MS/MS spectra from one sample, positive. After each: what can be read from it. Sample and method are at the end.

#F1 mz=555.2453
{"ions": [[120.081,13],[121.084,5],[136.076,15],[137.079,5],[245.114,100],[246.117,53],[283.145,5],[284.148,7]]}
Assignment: Composition C28H35N4O8+; not identified further. Likely class: Polypeptides. Retention 289 s.
Peaks:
120.081 C8H10N+
136.076 C8H10NO+
245.114 C10H17N2O5+
283.145 C17H19N2O2+

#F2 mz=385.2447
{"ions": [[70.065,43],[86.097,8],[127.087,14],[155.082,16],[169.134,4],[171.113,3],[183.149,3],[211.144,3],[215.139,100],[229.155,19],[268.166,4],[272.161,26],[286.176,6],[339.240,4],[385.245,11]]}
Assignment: Composition C18H33N4O5+; not identified further. Likely class: Polypeptides. Retention 290 s.
Peaks:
70.065 C4H8N+
86.097 C5H12N+
127.087 C6H11N2O+
155.082 C7H11N2O2+
215.139 C10H19N2O3+
229.155 C11H21N2O3+
268.166 C13H22N3O3+
272.161 C12H22N3O4+
286.176 C13H24N3O4+
339.240 C17H31N4O3+
385.245 precursor

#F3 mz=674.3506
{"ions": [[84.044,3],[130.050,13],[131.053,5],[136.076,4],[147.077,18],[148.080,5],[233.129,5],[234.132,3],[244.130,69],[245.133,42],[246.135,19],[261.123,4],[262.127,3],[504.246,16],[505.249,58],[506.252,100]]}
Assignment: C32H48N7O9+; most likely C32H47N7O9 as [M+H]+. No structure assigned. Retention 290 s.
Candidates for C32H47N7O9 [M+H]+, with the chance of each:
CC(N)C(=O)NC(C(=O)N1CCCC1C(=O)NC(Cc1ccc(O)cc1)C(=O)N1CCCC1C(=O)NC(CCC(N)=O)C(=O)O)C(C)C 0.35
something else 0.65
Peaks:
130.050 C5H8NO3+
147.077 C5H11N2O3+
233.129 C13H17N2O2+
245.133 C19H17+
261.123 C14H17N2O3+
505.249 C19H35N7O9+•

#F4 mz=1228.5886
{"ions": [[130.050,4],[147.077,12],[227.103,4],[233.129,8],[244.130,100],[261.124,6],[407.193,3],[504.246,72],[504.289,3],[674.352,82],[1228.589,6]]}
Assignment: Not annotated. Retention 292 s.

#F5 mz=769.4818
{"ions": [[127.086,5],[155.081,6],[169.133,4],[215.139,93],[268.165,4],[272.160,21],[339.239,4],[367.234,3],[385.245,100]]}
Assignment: Composition C36H65N8O10+; not identified further. Likely class: Polypeptides. Retention 293 s.
Peaks:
127.086 C6H11N2O+
155.081 C7H11N2O2+
215.139 C10H19N2O3+
272.160 C12H22N3O4+

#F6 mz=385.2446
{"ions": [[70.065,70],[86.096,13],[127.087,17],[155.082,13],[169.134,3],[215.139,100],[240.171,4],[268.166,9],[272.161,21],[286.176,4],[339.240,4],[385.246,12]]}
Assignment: Composition C18H33N4O5+; not identified further. Likely class: Polypeptides. Retention 296 s.
Peaks:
70.065 C4H8N+
86.096 C5H12N+
127.087 C6H11N2O+
155.082 C7H11N2O2+
215.139 C10H19N2O3+
268.166 C13H22N3O3+
272.161 C12H22N3O4+
339.240 C17H31N4O3+
385.246 precursor

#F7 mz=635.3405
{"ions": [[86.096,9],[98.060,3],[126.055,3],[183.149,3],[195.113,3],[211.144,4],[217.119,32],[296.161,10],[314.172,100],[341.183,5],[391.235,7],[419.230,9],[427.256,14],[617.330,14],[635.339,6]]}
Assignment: C30H47N6O9+; most likely C30H46N6O9 as [M+H]+. No structure assigned. Likely class: Polypeptides. Retention 297 s.
Candidates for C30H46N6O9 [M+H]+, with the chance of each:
CC(C)CC(NC(=O)C1CCCN1C(=O)C1CCC(=O)N1)C(=O)N1CCCC1C(=O)N1CCCC1C(=O)NC(C(=O)O)C(C)O (in silico) 0.13
CCC(C)C(NC(=O)C1CCCN1C(=O)C1CCC(=O)N1)C(=O)N1CCCC1C(=O)N1CCCC1C(=O)NC(C(=O)O)C(C)O (in silico) 0.03
something else 0.84
Peaks:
86.096 C5H12N+
296.161 C14H22N3O4+
314.172 C14H24N3O5+
341.183 C15H25N4O5+
617.330 C30H45N6O8+
635.339 precursor

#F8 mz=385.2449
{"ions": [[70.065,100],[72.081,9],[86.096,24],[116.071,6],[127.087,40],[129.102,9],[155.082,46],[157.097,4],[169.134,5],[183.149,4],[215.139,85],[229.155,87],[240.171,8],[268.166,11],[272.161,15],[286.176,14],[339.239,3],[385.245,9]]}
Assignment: C18H33N4O5+; most likely C18H32N4O5 as [M+H]+. No structure assigned. Likely class: Polypeptides. Retention 300 s.
Candidates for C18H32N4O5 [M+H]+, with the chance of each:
CC(C)CC(NC(=O)C1CCCN1C(=O)CNC(=O)C(N)C(C)C)C(=O)O (in silico) 0.04
CCC(C)C(NC(=O)C1CCCN1C(=O)CNC(=O)C(N)C(C)C)C(=O)O (in silico) 0.04
CCC(C)C(NC(=O)C1CCCN1C(=O)C(NC(=O)CN)C(C)C)C(=O)O (in silico) 0.03
something else 0.89
Peaks:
70.065 C4H8N+
72.081 C4H10N+
86.096 C5H12N+
116.071 C5H10NO2+
127.087 C6H11N2O+
129.102 C6H13N2O+
155.082 C7H11N2O2+
157.097 C7H13N2O2+
169.134 C9H17N2O+
215.139 C10H19N2O3+
229.155 C11H21N2O3+
240.171 C12H22N3O2+
268.166 C13H22N3O3+
272.161 C12H22N3O4+
286.176 C13H24N3O4+
385.245 precursor

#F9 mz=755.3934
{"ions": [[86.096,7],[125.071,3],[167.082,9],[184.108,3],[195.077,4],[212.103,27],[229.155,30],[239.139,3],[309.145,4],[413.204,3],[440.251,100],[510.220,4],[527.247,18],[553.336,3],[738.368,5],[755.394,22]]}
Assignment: C33H55N8O12+; most likely C33H54N8O12 as [M+H]+. No structure assigned. Retention 301 s.
Peaks:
86.096 C5H12N+
167.082 C8H11N2O2+
212.103 C9H14N3O3+
229.155 C11H21N2O3+
440.251 C20H34N5O6+
738.368 C33H52N7O12+
755.394 precursor

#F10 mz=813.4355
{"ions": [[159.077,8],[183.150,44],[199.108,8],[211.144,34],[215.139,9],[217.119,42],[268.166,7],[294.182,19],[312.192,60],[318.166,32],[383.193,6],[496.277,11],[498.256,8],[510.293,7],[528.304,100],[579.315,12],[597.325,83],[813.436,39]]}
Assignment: C36H61N8O13+; most likely C36H60N8O13 as [M+H]+. No structure assigned. Retention 303 s.
Peaks:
159.077 C6H11N2O3+
183.150 C10H19N2O+
199.108 C9H15N2O3+
211.144 C11H19N2O2+
215.139 C10H19N2O3+
268.166 C13H22N3O3+
294.182 C15H24N3O3+
496.277 C23H38N5O7+
498.256 C22H36N5O8+
813.436 precursor

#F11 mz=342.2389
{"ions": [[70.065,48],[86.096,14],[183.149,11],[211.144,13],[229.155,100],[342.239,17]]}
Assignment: [M+H]+ of diprotin A (C17H31N3O4); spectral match. CCC(C)C(N)C(=O)N1CCCC1C(=O)NC(C(=O)O)C(C)CC Regioisomers cannot be ruled out by MS2. Belongs to Organic acids and derivatives / Carboxylic acids and derivatives. Retention 307 s.
Peaks:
70.065 C4H8N+
86.096 C5H12N+
183.149 C10H19N2O+
211.144 C11H19N2O2+
229.155 C11H21N2O3+
342.239 precursor

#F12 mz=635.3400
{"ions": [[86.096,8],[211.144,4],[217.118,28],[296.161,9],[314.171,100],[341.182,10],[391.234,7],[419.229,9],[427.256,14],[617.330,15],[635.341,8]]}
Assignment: C30H47N6O9+; most likely C30H46N6O9 as [M+H]+. No structure assigned. Likely class: Polypeptides. Retention 307 s.
Candidates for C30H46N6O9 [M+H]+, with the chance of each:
CC(C)CC(NC(=O)C1CCCN1C(=O)C1CCC(=O)N1)C(=O)N1CCCC1C(=O)N1CCCC1C(=O)NC(C(=O)O)C(C)O (in silico) 0.13
CCC(C)C(NC(=O)C1CCCN1C(=O)C1CCC(=O)N1)C(=O)N1CCCC1C(=O)N1CCCC1C(=O)NC(C(=O)O)C(C)O (in silico) 0.03
something else 0.84
Peaks:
86.096 C5H12N+
211.144 C11H19N2O2+
296.161 C14H22N3O4+
314.171 C14H24N3O5+
341.182 C15H25N4O5+
391.234 C20H31N4O4+
419.229 C21H31N4O5+
427.256 C20H35N4O6+
617.330 C30H45N6O8+
635.341 precursor

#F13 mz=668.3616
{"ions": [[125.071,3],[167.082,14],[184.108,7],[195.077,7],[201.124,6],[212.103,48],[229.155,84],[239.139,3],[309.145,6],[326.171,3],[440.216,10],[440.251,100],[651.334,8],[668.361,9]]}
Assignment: C30H50N7O10+; most likely C30H49N7O10 as [M+H]+. No structure assigned. Likely class: Peptidomimetics. Retention 307 s.
Peaks:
167.082 C8H11N2O2+
184.108 C8H14N3O2+
195.077 C9H11N2O3+
201.124 C9H17N2O3+
212.103 C9H14N3O3+
229.155 C11H21N2O3+
440.216 C21H32N2O8+•
440.251 C20H34N5O6+
651.334 C30H47N6O10+
668.361 precursor

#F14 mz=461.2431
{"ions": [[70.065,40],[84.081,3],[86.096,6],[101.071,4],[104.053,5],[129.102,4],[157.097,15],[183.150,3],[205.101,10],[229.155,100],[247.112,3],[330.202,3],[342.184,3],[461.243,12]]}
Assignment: C20H37N4O6S+; most likely C20H36N4O6S as [M+H]+. No structure assigned. Likely class: Carboxylic acids and derivatives. Retention 308 s.
Candidates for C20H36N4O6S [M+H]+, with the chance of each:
CCC(C)C(NC(=O)C1CCCN1C(=O)C(CCSC)NC(=O)C(N)C(C)O)C(=O)O (in silico) 0.11
CSCCC(NC(=O)C(N)C(C)O)C(=O)N1CCCC1C(=O)NC(CC(C)C)C(=O)O (in silico) 0.05
something else 0.84
Peaks:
70.065 C4H8N+
86.096 C5H12N+
104.053 C4H10NS+
129.102 C6H13N2O+
157.097 C7H13N2O2+
229.155 C11H21N2O3+
461.243 precursor

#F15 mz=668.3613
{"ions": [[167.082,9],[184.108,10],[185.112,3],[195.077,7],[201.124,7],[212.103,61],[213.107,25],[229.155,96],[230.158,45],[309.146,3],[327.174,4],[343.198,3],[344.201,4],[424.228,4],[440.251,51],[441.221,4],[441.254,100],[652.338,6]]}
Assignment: C30H50N7O10+; most likely C30H49N7O10 as [M+H]+. No structure assigned. Likely class: Peptidomimetics. Retention 309 s.
Peaks:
167.082 C8H11N2O2+
184.108 C8H14N3O2+
195.077 C9H11N2O3+
201.124 C9H17N2O3+
212.103 C9H14N3O3+
229.155 C11H21N2O3+
424.228 C17H34N3O9+
440.251 C20H34N5O6+

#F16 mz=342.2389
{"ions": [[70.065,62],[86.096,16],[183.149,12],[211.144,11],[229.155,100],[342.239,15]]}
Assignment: Neutral formula C17H31N3O4 ([M+H]+); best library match diprotin A, SMILES C1CCN(C(=O)C(N)C(C)CC)C1C(=O)NC(C(=O)O)C(C)CC. Regioisomers cannot be ruled out by MS2. Class: Organic acids and derivatives / Carboxylic acids and derivatives. Retention 309 s.
Peaks:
70.065 C4H8N+
86.096 C5H12N+
183.149 C10H19N2O+
211.144 C11H19N2O2+
229.155 C11H21N2O3+
342.239 precursor

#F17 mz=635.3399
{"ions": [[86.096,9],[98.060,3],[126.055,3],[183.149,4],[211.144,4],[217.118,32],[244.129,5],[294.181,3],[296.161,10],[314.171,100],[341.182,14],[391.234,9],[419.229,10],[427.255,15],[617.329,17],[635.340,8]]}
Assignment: C30H47N6O9+; most likely C30H46N6O9 as [M+H]+. No structure assigned. Likely class: Polypeptides. Retention 311 s.
Candidates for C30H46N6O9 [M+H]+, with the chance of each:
CC(C)CC(NC(=O)C1CCCN1C(=O)C1CCC(=O)N1)C(=O)N1CCCC1C(=O)N1CCCC1C(=O)NC(C(=O)O)C(C)O (in silico) 0.13
CCC(C)C(NC(=O)C1CCCN1C(=O)C1CCC(=O)N1)C(=O)N1CCCC1C(=O)N1CCCC1C(=O)NC(C(=O)O)C(C)O (in silico) 0.03
something else 0.84
Peaks:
86.096 C5H12N+
217.118 C9H17N2O4+
244.129 C10H18N3O4+
296.161 C14H22N3O4+
314.171 C14H24N3O5+
341.182 C15H25N4O5+
391.234 C20H31N4O4+
419.229 C21H31N4O5+
427.255 C20H35N4O6+
617.329 C30H45N6O8+
635.340 precursor

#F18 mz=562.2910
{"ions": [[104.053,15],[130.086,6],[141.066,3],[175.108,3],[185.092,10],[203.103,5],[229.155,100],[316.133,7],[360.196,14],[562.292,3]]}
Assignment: C24H44N5O8S+; most likely C24H43N5O8S as [M+H]+. No structure assigned. Retention 311 s.
Candidates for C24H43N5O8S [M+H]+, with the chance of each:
CSCCC(NC(=O)C(NC(=O)C(N)C(C)O)C(C)O)C(=O)N1CCCC1C(=O)NC(CC(C)C)C(=O)O (in silico) 0.07
CCC(C)C(NC(=O)C1CCCN1C(=O)C(CCSC)NC(=O)C(NC(=O)C(N)C(C)O)C(C)O)C(=O)O (in silico) 0.05
something else 0.88
Peaks:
104.053 C4H10NS+
130.086 C6H12NO2+
185.092 C8H13N2O3+
203.103 C8H15N2O4+
229.155 C11H21N2O3+
562.292 precursor

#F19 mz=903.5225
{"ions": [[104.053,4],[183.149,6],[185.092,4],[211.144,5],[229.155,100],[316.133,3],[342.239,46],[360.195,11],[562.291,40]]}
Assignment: Not annotated. Retention 313 s.

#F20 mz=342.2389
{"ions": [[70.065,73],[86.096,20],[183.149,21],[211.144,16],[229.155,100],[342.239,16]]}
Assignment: [M+H]+, C17H31N3O4, CCC(C)C(N)C(=O)N1CCCC1C(=O)NC(C(=O)O)C(C)CC, diprotin A [level 2] A positional isomer or stereoisomer could give the same spectrum. Belongs to Organic acids and derivatives / Carboxylic acids and derivatives. May be an in-source fragment of F19. Retention 314 s.
Peaks:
70.065 C4H8N+
86.096 C5H12N+
183.149 C10H19N2O+
211.144 C11H19N2O2+
229.155 C11H21N2O3+
342.239 precursor

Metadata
Source: Bifidobacterium longum
Acquired on: Orbitrap Fusion Lumos
Preparation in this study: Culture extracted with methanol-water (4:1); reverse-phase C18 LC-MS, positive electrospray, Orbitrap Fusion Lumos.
Sample metadata: material: culture; time: 8 hours; extract: methanol-water (4:1); method: C18 reverse phase, positive ESI, Orbitrap Fusion Lumos; treatment: cholic acid and deoxycholic acid without GR-7
Project: Bile salt hydrolase Inhibitor (GR-7) and Cholic acid (CA)/Deoxycholic Acid (DCA) treated Bifidobacterium Samples
Repository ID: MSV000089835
